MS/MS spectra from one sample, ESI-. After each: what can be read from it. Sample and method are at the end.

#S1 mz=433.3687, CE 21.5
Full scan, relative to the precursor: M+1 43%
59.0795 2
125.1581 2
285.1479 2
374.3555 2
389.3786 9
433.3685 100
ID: Ion formula C28H49O3-; adduct and structure open. Confidence 0.94. RT 32.1 min.

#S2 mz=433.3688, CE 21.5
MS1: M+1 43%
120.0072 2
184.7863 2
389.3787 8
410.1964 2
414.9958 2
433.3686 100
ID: Ion formula C28H49O3-; adduct and structure open. Confidence 0.93. RT 32.0 min.

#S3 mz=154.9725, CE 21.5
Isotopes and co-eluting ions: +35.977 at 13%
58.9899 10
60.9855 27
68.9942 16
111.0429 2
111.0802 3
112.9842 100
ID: Unknown. RT 30.5 min.

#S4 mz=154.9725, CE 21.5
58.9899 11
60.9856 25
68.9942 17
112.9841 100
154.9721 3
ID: No confident match or formula. RT 28.8 min.

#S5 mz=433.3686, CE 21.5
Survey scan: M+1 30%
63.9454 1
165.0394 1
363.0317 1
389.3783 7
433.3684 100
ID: Ion formula C28H49O3-; adduct and structure open. Confidence 0.98. RT 27.4 min.

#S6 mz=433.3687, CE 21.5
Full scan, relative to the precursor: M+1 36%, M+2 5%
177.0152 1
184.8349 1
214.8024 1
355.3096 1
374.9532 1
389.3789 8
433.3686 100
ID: Ion formula C28H49O3-; adduct and structure open. Confidence 0.91. RT 29.3 min.

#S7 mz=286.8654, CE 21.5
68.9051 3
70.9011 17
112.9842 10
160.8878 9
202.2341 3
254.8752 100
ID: No confident match or formula. RT 37.2 min.

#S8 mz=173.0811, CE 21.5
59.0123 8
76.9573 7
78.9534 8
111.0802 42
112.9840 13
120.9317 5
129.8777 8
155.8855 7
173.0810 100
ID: Unknown. RT 37.3 min.

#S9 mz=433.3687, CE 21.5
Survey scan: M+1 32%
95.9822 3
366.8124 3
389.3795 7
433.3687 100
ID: Ion formula C28H49O3-; adduct and structure open. Confidence 0.92. RT 33.7 min.

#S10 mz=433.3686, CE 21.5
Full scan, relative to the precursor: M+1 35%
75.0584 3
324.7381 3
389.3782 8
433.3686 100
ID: Ion formula C28H49O3-; adduct and structure open. Confidence 0.98. RT 38.0 min.

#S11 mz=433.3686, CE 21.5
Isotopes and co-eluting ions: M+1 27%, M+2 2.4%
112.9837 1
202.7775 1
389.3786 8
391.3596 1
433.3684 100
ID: Ion formula C28H49O3-; adduct and structure open. Confidence 0.98. RT 28.5 min.

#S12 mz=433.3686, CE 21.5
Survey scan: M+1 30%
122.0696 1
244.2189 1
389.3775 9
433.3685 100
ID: Ion formula C28H49O3-; adduct and structure open. Confidence 0.90. RT 30.4 min.

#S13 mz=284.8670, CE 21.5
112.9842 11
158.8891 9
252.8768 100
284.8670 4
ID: Not annotated. RT 31.2 min.

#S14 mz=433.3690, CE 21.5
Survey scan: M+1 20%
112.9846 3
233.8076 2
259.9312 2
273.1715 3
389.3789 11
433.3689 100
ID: Ion formula C28H49O3-; adduct and structure open. Confidence 0.91. RT 36.8 min.

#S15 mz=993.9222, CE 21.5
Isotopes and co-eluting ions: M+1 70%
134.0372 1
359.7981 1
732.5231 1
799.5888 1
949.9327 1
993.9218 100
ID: No annotation. RT 29.2 min.

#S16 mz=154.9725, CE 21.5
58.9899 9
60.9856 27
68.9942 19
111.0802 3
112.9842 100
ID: No annotation. RT 31.4 min.

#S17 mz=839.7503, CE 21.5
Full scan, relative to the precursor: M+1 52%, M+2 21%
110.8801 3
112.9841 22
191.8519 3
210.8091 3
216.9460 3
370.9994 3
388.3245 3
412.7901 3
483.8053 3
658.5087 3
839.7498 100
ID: No annotation. RT 27.6 min.

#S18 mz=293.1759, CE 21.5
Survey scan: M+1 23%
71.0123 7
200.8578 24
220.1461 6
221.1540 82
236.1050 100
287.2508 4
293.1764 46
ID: Likely formula C17H26O4 ([M-H]-, ion C17H25O4-). Confidence 0.98. RT 39.6 min.
Ranked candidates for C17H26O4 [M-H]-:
- 0.37 CC(C)(C)C1=CC(O)(CCC(=O)O)C=C(C(C)(C)C)C1=O
- 0.04 CCOC(=O)C1=CC(O)(C(C)(C)C)C(=O)C(C(C)(C)C)=C1
- 0.04 (3,5-ditert-butyl-4-hydroxyphenyl) 3-hydroxypropanoate, CC(C)(C)c1cc(OC(=O)CCO)cc(C(C)(C)C)c1O
- 0.55 something else

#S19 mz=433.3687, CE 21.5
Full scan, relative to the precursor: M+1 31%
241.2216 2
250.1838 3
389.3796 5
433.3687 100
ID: Ion formula C28H49O3-; adduct and structure open. Confidence 0.94. RT 34.4 min.

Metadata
Source: Solanum lycopersicum
Acquired on: Thermo Q Exactive Plus Orbitrap
Material: roots
Strain: Moneymaker
Extract: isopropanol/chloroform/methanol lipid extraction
Treatment: hypoxia (48 h waterlogging)
Method: C30 reversed phase, negative mode
Sample: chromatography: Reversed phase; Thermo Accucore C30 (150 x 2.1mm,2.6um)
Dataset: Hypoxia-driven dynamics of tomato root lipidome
